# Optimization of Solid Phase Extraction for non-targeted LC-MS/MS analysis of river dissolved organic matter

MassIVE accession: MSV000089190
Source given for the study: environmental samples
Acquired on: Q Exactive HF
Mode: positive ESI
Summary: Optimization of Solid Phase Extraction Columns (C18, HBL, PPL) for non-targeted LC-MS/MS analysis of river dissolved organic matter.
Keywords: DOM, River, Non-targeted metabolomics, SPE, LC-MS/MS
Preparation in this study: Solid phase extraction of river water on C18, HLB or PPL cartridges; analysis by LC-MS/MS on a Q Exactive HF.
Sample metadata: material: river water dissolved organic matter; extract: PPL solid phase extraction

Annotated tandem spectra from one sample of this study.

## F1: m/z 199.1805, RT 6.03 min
{"mz_values": [199.1802, 181.0499, 171.1174, 171.0806, 157.1012, 146.9609, 143.0858, 128.9507, 117.1021, 100.0760, 83.0860, 74.0970, 72.0451, 55.0548], "intensity_values": [0.23, 0.03, 0.06, 0.02, 0.04, 0.03, 0.07, 0.04, 0.02, 0.29, 0.09, 1.00, 0.07, 0.02], "ann": ["C11H23N2O+ precursor", "", "", "", "", "", "", "", "", "C5H10NO+", "C6H11+", "C4H12N+", "C3H6NO+", ""]}
Which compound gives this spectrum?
Ion C11H23N2O+, likely [M+H]+ of C11H22N2O; structure open.
Candidates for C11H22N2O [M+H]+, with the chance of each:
  3-cyclohexyl-1,1-diethylurea, CCN(CC)C(=O)NC1CCCCC1 (0.20)
  not listed (0.80)

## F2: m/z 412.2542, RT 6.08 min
{"mz_values": [317.0670, 240.8908, 190.7907, 155.0700, 131.0705, 103.0757, 74.0971, 69.0704, 65.0923, 59.0499], "intensity_values": [0.04, 0.03, 0.03, 0.04, 0.81, 0.18, 0.42, 0.05, 0.03, 1.00], "ann": ["", "", "", "", "C6H11O3+", "C5H11O2+", "", "C5H9+", "", "C3H7O+"]}
Which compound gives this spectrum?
Ion formula C18H38NO9+; adduct and structure open.

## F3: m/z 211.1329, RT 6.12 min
{"mz_values": [211.1325, 193.1586, 193.1221, 183.1171, 169.1213, 169.1014, 165.1281, 165.0906, 153.0910, 151.1122, 141.0908, 127.0755, 125.0963, 123.1169, 123.0807, 121.1015, 113.0594, 111.0808, 111.0444, 109.1014, 109.0647, 107.0853, 99.0445, 95.0857, 81.0704, 71.0498, 69.0704, 67.0547], "intensity_values": [0.74, 0.02, 0.07, 0.03, 0.02, 0.04, 0.10, 0.05, 0.81, 0.12, 0.03, 0.05, 0.14, 0.03, 1.00, 0.02, 0.03, 0.03, 0.18, 0.02, 0.03, 0.05, 0.02, 0.07, 0.02, 0.15, 0.03, 0.02], "ann": ["C12H19O3+ precursor", "", "C12H17O2+", "", "", "", "C11H17O+", "C10H13O2+", "C9H13O2+", "C10H15O+", "", "C7H11O2+", "C8H13O+", "", "C8H11O+", "", "", "", "C6H7O2+", "", "", "C8H11+", "", "C7H11+", "", "C4H7O+", "", ""]}
Best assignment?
Ion formula C12H19O3+; adduct and structure open.

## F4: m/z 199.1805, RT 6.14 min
{"mz_values": [199.1806, 171.1167, 171.0801, 157.1008, 156.0927, 146.9615, 143.0858, 128.9509, 117.1021, 100.0760, 97.0660, 83.0861, 74.0970, 72.0449, 69.0707, 55.0549], "intensity_values": [0.24, 0.04, 0.05, 0.04, 0.02, 0.03, 0.07, 0.03, 0.02, 0.27, 0.02, 0.07, 1.00, 0.06, 0.02, 0.04], "ann": ["C11H23N2O+ precursor", "", "", "", "", "", "", "", "", "C5H10NO+", "", "C6H11+", "C4H12N+", "C3H6NO+", "", ""]}
Best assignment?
Ion C11H23N2O+, likely [M+H]+ of C11H22N2O; structure open.
Candidates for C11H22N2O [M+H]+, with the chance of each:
  3-cyclohexyl-1,1-diethylurea, CCN(CC)C(=O)NC1CCCCC1 (0.20)
  not listed (0.80)

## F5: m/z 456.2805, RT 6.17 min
{"mz_values": [131.0704, 117.0913, 117.0552, 113.0603, 103.0758, 85.0651, 74.0971, 73.0290, 59.0499, 57.0342], "intensity_values": [0.80, 0.03, 0.06, 0.02, 0.22, 0.04, 0.06, 0.16, 1.00, 0.02], "ann": ["C6H11O3+", "", "C5H9O3+", "", "C5H11O2+", "", "", "C3H5O2+", "C3H7O+", ""]}
Identity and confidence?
Ion C20H42NO10+, likely [M+NH4]+ of C20H38O10; structure open.

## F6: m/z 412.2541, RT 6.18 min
{"mz_values": [303.3319, 285.1509, 219.8650, 219.8410, 131.0704, 103.0759, 103.0392, 96.0284, 85.0653, 74.0970, 59.0498], "intensity_values": [0.07, 0.06, 0.11, 0.10, 0.72, 0.17, 0.07, 0.06, 0.06, 0.48, 1.00], "ann": ["", "", "", "", "C6H11O3+", "C5H11O2+", "C4H7O3+", "", "C5H9O+", "", "C3H7O+"]}
Which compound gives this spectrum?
Ion formula C18H38NO9+; adduct and structure open.

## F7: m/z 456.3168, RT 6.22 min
{"mz_values": [380.9420, 143.1067, 131.0703, 117.0914, 117.0544, 113.0597, 103.0758, 82.9961, 74.0970, 73.0290, 59.0499, 57.0705, 57.0342, 50.0448], "intensity_values": [0.04, 0.04, 0.64, 0.10, 0.12, 0.06, 0.12, 0.03, 0.35, 0.34, 1.00, 0.05, 0.06, 0.03], "ann": ["", "", "C6H11O3+", "C6H13O2+", "C5H9O3+", "C6H9O2+", "C5H11O2+", "", "", "C3H5O2+", "C3H7O+", "C4H9+", "C3H5O+", ""]}
Which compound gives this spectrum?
Ion formula C21H46NO9+; adduct and structure open.

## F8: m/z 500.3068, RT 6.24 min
{"mz_values": [334.3293, 303.3335, 237.9163, 219.1336, 131.0705, 127.9663, 117.0910, 117.0548, 103.0758, 103.0391, 89.0602, 74.0969, 73.0290, 59.0499], "intensity_values": [0.04, 0.05, 0.05, 0.16, 0.53, 0.05, 0.04, 0.39, 0.15, 0.09, 0.07, 0.18, 0.13, 1.00], "ann": ["", "", "", "", "C6H11O3+", "", "C6H13O2+", "C5H9O3+", "C5H11O2+", "C4H7O3+", "C4H9O2+", "", "C3H5O2+", "C3H7O+"]}
What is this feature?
Ion C22H46NO11+, likely [M+NH4]+ of C22H42O11; structure open.

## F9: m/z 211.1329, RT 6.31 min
{"mz_values": [211.1326, 193.1592, 193.1220, 193.1012, 183.1164, 169.1008, 165.1273, 155.0856, 153.0913, 151.1117, 151.0750, 141.0915, 135.1168, 133.1013, 125.0963, 123.1170, 123.0806, 113.0608, 111.0805, 111.0440, 109.1012, 107.0860, 95.0859, 93.0700, 81.0705, 71.0496, 69.0705, 55.0549], "intensity_values": [0.68, 0.07, 0.16, 0.09, 0.08, 0.11, 0.17, 0.15, 0.83, 0.19, 0.06, 0.08, 0.07, 0.11, 0.19, 0.07, 1.00, 0.06, 0.07, 0.24, 0.07, 0.13, 0.13, 0.10, 0.08, 0.19, 0.15, 0.06], "ann": ["C12H19O3+ precursor", "", "C12H17O2+", "", "", "", "C11H17O+", "", "C9H13O2+", "C10H15O+", "C9H11O2+", "C8H13O2+", "C10H15+", "C10H13+", "C8H13O+", "C9H15+", "C8H11O+", "C6H9O2+", "C7H11O+", "C6H7O2+", "C8H13+", "C8H11+", "C7H11+", "C7H9+", "C6H9+", "C4H7O+", "C5H9+", "C4H7+"]}
What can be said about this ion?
Ion formula C12H19O3+; adduct and structure open.

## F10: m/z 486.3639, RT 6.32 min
{"mz_values": [175.1325, 161.1166, 117.0914, 103.0758, 74.0973, 59.0499, 57.0341], "intensity_values": [0.04, 0.06, 0.21, 0.18, 0.07, 1.00, 0.05], "ann": ["", "C8H17O3+", "C6H13O2+", "C5H11O2+", "", "C3H7O+", "C3H5O+"]}
What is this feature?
Ion C23H52NO9+, likely [M+NH4]+ of C23H48O9; structure open.
Candidates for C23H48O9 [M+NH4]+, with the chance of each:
  CC(O)COC(C)COC(C)COC(C)COC(C)COC(C)COC(C)COCCO (in silico) (0.09)
  CC(CO)OCC(C)OCC(C)OCC(C)OCC(C)OCC(C)OCC(C)OCCO (in silico) (0.03)
  not listed (0.88)

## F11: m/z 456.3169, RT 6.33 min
{"mz_values": [131.0704, 117.0909, 117.0548, 103.0759, 89.0602, 74.0971, 73.0288, 59.0498, 57.0340], "intensity_values": [0.46, 0.07, 0.23, 0.10, 0.03, 0.11, 0.03, 1.00, 0.02], "ann": ["C6H11O3+", "C6H13O2+", "C5H9O3+", "C5H11O2+", "", "", "", "C3H7O+", ""]}
Annotation?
Ion C21H46NO9+, likely [M+NH4]+ of C21H42O9; structure open.
Candidates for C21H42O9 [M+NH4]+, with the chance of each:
  CC(O)COC(C)COC(C)COC(C)COC(C)COC(C)COC(C)C(=O)O (in silico) (0.06)
  CC(O)COC(C)COC(C)COC(C)COC(C)COC(C)COCCC(=O)O (0.04)
  not listed (0.90)

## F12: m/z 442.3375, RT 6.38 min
{"mz_values": [117.0913, 87.8652, 74.0971, 59.0499, 58.9917, 57.0709, 57.0342], "intensity_values": [0.19, 0.05, 0.44, 1.00, 0.05, 0.06, 0.07], "ann": ["C6H13O2+", "", "", "C3H7O+", "", "C4H9+", "C3H5O+"]}
Which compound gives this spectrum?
Ion formula C21H48NO8+; adduct and structure open.

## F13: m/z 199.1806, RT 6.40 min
{"mz_values": [199.1804, 171.1172, 157.1016, 156.0930, 146.9617, 143.0855, 128.9511, 118.8755, 114.1449, 100.0761, 93.0701, 83.0860, 74.0970, 72.0449, 69.0706, 55.0550], "intensity_values": [0.23, 0.03, 0.03, 0.03, 0.05, 0.06, 0.04, 0.02, 0.02, 0.30, 0.02, 0.08, 1.00, 0.06, 0.03, 0.02], "ann": ["C11H23N2O+ precursor", "", "", "", "", "", "", "", "", "C5H10NO+", "", "C6H11+", "C4H12N+", "C3H6NO+", "", ""]}
What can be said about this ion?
Ion C11H23N2O+, likely [M+H]+ of C11H22N2O; structure open. Likely class: Organic carbonic acids and derivatives.
Candidates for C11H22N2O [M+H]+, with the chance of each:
  3-cyclohexyl-1,1-diethylurea, CCN(CC)C(=O)NC1CCCCC1 (0.20)
  not listed (0.80)

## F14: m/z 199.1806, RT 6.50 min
{"mz_values": [199.1804, 171.1176, 171.0807, 157.1008, 156.0926, 146.9612, 143.0857, 135.9450, 128.9505, 100.0762, 83.0860, 81.8864, 74.0971, 72.0449, 69.0704, 55.0549], "intensity_values": [0.23, 0.02, 0.03, 0.05, 0.03, 0.04, 0.03, 0.03, 0.04, 0.31, 0.08, 0.02, 1.00, 0.07, 0.02, 0.02], "ann": ["C11H23N2O+ precursor", "", "", "", "", "", "", "", "", "C5H10NO+", "C6H11+", "", "C4H12N+", "C3H6NO+", "", ""]}
Annotation?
Ion C11H23N2O+, likely [M+H]+ of C11H22N2O; structure open. Likely class: Organic carbonic acids and derivatives.
Candidates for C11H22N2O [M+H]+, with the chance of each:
  3-cyclohexyl-1,1-diethylurea, CCN(CC)C(=O)NC1CCCCC1 (0.20)
  not listed (0.80)

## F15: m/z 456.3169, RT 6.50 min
{"mz_values": [303.3301, 131.0704, 117.0911, 117.0547, 103.0760, 74.0970, 59.0499, 57.0341], "intensity_values": [0.04, 0.71, 0.07, 0.04, 0.17, 0.24, 1.00, 0.04], "ann": ["", "C6H11O3+", "C6H13O2+", "", "C5H11O2+", "", "C3H7O+", ""]}
Annotation?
Ion formula C21H46NO9+; adduct and structure open.

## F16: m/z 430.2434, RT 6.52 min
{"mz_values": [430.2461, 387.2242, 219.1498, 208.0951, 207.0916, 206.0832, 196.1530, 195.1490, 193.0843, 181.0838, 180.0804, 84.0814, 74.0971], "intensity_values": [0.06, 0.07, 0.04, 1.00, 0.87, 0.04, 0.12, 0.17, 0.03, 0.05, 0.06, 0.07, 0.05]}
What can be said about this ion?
No confident match or formula.

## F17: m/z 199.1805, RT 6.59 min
{"mz_values": [199.1803, 157.8815, 157.1012, 156.8499, 146.9614, 143.0856, 141.9375, 129.0690, 128.9510, 121.8579, 121.0301, 117.1023, 107.0862, 100.0761, 98.9847, 83.0861, 74.0970, 72.0450, 69.0705, 55.0550], "intensity_values": [0.21, 0.02, 0.06, 0.02, 0.04, 0.05, 0.02, 0.02, 0.04, 0.02, 0.02, 0.03, 0.02, 0.27, 0.12, 0.07, 1.00, 0.06, 0.02, 0.04], "ann": ["C11H23N2O+ precursor", "", "", "", "", "", "", "", "", "", "", "", "", "C5H10NO+", "", "C6H11+", "C4H12N+", "C3H6NO+", "", ""]}
Annotation?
Ion C11H23N2O+, likely [M+H]+ of C11H22N2O; structure open.
Candidates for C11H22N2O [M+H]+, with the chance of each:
  3-cyclohexyl-1,1-diethylurea, CCN(CC)C(=O)NC1CCCCC1 (0.20)
  not listed (0.80)

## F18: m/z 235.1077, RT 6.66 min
{"mz_values": [235.1076, 175.0868, 147.0916, 120.0446, 116.0708, 92.0499, 83.0133, 65.0392, 56.0502], "intensity_values": [0.23, 0.04, 0.24, 0.03, 0.18, 0.41, 0.06, 0.03, 1.00], "ann": ["C12H15N2O3+ precursor", "C10H11N2O+", "C9H11N2+", "", "C5H10NO2+", "C6H6N+", "C4H3O2+", "", "C3H6N+"]}
What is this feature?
Ion formula C12H15N2O3+; adduct and structure open.

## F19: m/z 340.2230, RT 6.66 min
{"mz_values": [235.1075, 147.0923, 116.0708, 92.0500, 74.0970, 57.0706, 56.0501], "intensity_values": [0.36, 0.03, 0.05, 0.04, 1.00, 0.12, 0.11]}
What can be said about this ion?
Not annotated.

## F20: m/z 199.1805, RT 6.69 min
{"mz_values": [199.1805, 157.1009, 143.0861, 129.0704, 115.8791, 100.0761, 83.0861, 74.0970, 72.0450, 69.0706, 55.0550], "intensity_values": [0.22, 0.04, 0.05, 0.02, 0.02, 0.30, 0.08, 1.00, 0.08, 0.03, 0.03], "ann": ["C11H23N2O+ precursor", "", "", "", "", "C5H10NO+", "C6H11+", "C4H12N+", "C3H6NO+", "", ""]}
Identity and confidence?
Ion C11H23N2O+, likely [M+H]+ of C11H22N2O; structure open.
Candidates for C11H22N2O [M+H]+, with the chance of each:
  3-cyclohexyl-1,1-diethylurea, CCN(CC)C(=O)NC1CCCCC1 (0.20)
  not listed (0.80)
